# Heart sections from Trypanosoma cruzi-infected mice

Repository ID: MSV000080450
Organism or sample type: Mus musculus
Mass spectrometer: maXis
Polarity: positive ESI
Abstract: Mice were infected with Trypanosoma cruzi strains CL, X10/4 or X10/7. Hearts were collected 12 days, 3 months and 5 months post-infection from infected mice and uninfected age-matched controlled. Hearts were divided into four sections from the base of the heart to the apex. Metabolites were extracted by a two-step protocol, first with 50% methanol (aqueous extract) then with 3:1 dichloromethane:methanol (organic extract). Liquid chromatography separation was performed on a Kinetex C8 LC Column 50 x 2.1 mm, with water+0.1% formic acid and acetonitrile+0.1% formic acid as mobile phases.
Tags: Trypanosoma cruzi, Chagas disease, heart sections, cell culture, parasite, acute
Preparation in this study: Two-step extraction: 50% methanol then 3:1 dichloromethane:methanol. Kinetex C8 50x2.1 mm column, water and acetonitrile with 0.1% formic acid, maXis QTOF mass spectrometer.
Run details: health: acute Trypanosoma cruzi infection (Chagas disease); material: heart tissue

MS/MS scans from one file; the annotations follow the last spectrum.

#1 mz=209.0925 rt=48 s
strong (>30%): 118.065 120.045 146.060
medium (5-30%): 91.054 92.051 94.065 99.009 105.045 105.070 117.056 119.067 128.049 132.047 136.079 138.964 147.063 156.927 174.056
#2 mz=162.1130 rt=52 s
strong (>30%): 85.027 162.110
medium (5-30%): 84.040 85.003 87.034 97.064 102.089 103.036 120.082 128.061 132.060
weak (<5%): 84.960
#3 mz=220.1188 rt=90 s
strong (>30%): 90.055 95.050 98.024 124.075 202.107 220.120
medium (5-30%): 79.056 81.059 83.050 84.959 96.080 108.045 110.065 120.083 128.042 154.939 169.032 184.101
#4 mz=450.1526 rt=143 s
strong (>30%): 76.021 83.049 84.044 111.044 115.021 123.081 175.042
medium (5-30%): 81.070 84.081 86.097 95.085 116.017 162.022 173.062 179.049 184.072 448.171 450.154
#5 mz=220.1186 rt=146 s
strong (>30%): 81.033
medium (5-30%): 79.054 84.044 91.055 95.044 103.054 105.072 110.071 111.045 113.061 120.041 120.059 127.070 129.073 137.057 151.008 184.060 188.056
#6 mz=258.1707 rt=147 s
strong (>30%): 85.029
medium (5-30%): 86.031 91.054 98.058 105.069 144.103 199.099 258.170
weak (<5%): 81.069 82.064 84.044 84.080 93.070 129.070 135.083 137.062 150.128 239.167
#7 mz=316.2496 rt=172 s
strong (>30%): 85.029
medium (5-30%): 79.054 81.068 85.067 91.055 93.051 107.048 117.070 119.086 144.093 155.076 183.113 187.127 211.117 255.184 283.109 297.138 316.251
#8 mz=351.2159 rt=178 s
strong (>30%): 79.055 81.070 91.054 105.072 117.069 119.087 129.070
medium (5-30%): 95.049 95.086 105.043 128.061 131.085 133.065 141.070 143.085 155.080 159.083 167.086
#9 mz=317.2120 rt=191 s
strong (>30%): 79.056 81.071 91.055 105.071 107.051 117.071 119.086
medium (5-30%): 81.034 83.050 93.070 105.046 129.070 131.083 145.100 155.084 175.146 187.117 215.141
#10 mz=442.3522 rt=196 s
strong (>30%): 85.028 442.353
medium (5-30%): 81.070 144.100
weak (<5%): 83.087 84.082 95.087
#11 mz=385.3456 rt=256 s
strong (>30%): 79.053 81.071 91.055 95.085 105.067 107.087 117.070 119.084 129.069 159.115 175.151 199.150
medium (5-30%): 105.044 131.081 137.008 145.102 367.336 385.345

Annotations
1 (209.0925): Formula C10H12N2O3, ion [M+H]+. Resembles Kynurenine (Nc1ccccc1C(=O)CC(N)C(=O)O) but not peak for peak; possibly an isomer. (Organic oxygen compounds > Organooxygen compounds).
Assigned peaks: 91.054 C7H7+; 92.051 C6H6N+; 94.065 C6H8N+; 99.009 C4H3O3+; 105.045 C6H5N2+; 118.065 C8H8N+ (C2H5NO3 lost); 120.045 C7H6NO+ (C3H7NO2 lost); 128.049 C9H6N+ (CH7NO3 lost); 146.060 C9H8NO+ (CH5NO2 lost); 174.056 C10H8NO2+ (H2O + NH3 lost)
2 (162.1130): No confident match or formula.
3 (220.1188): Composition C9H18NO5+; not identified further.
Possible structures for C9H17NO5 [M+H]+ (probability): pantothenic acid, CC(C)(CO)C(O)C(=O)NCCC(=O)O (36%); Hyacinthacine c4, CC1C(O)C(O)C2C(O)C(O)C(CO)N12 (6%); none of these (58%)
Assigned peaks: 79.056 C6H7+; 83.050 C5H7O+; 90.055 C3H8NO2+; 95.050 C6H7O+; 96.080 C6H10N+; 98.024 C4H4NO2+; 108.045 C6H6NO+; 124.075 C7H10NO+ (C2H8O4 lost); 202.107 C9H16NO4+ (H2O lost); 220.120 precursor
4 (450.1526): Ion C17H28N3O9S+, likely [M+H]+ of C17H27N3O9S; structure open. Class: Carboxylic acids and derivatives.
Assigned peaks: 76.021 C2H6NS+; 81.070 C6H9+; 83.049 C5H7O+; 84.044 C4H6NO+; 84.081 C5H10N+; 86.097 C5H12N+; 95.085 C7H11+; 111.044 C6H7O2+; 115.021 C5H7OS+; 116.017 C4H6NOS+; 123.081 C8H11O+; 162.022 C5H8NO3S+; 175.042 C7H11O3S+; 184.072 C7H10N3O3+; 450.154 precursor
5 (220.1186): Tentative composition C9H18NO5+.
Assigned peaks: 79.054 C6H7+; 81.033 C5H5O+; 84.044 C4H6NO+; 91.055 C7H7+; 103.054 C8H7+; 105.072 C8H9+; 111.045 C6H7O2+; 113.061 C6H9O2+
6 (258.1707): Fragments are those of a acylcarnitine. Mass fits CAR 6:1, C13H23NO4, as [M+H]+. Double-bond position and branching are not determined.
Assigned peaks: 84.044 C4H6NO+; 84.080 C5H10N+; 85.029 C4H5O2+; 91.054 C7H7+; 93.070 C7H9+; 105.069 C8H9+; 144.103 C7H14NO2+; 150.128 C10H16N+; 258.170 precursor
7 (316.2496): Composition C17H34NO4+; not identified further. Class: Fatty Acyls.
Assigned peaks: 79.054 C6H7+; 81.068 C6H9+; 85.029 C4H5O2+; 91.055 C7H7+; 107.048 C7H7O+; 117.070 C9H9+; 119.086 C9H11+; 316.251 precursor
8 (351.2159): Level 3: related to the [M+H-H2O]+ ion of 13,14-dihydro-15-keto Prostaglandin D1, CCCCCC(=O)CCC1C(=O)CC(O)C1CCCCCCC(=O)O, with +O -H2 (+13.9793 Da). That gives C20H31O5+. The scaffold is a hypothesis.
Assigned peaks: 79.055 C6H7+; 81.070 C6H9+; 91.054 C7H7+; 95.049 C6H7O+; 95.086 C7H11+; 105.072 C8H9+; 117.069 C9H9+; 119.087 C9H11+; 129.070 C10H9+; 131.085 C10H11+; 133.065 C9H9O+; 141.070 C11H9+; 143.085 C11H11+; 167.086 C13H11+
9 (317.2120): Composition C20H29O3+; not identified further.
Assigned peaks: 79.056 C6H7+; 81.034 C5H5O+; 81.071 C6H9+; 83.050 C5H7O+; 91.055 C7H7+; 93.070 C7H9+; 105.071 C8H9+; 117.071 C9H9+; 119.086 C9H11+; 129.070 C10H9+; 145.100 C11H13+
10 (442.3522): Composition C25H48NO5+; not identified further.
Assigned peaks: 81.070 C6H9+; 84.082 C5H10N+; 85.028 C4H5O2+; 95.087 C7H11+; 442.353 precursor
11 (385.3456): Composition C27H45O+; not identified further. Class: Steroids and steroid derivatives.
Assigned peaks: 79.053 C6H7+; 81.071 C6H9+; 91.055 C7H7+; 95.085 C7H11+; 107.087 C8H11+; 117.070 C9H9+; 129.069 C10H9+; 145.102 C11H13+; 199.150 C15H19+; 367.336 C27H43+ (H2O lost); 385.345 precursor
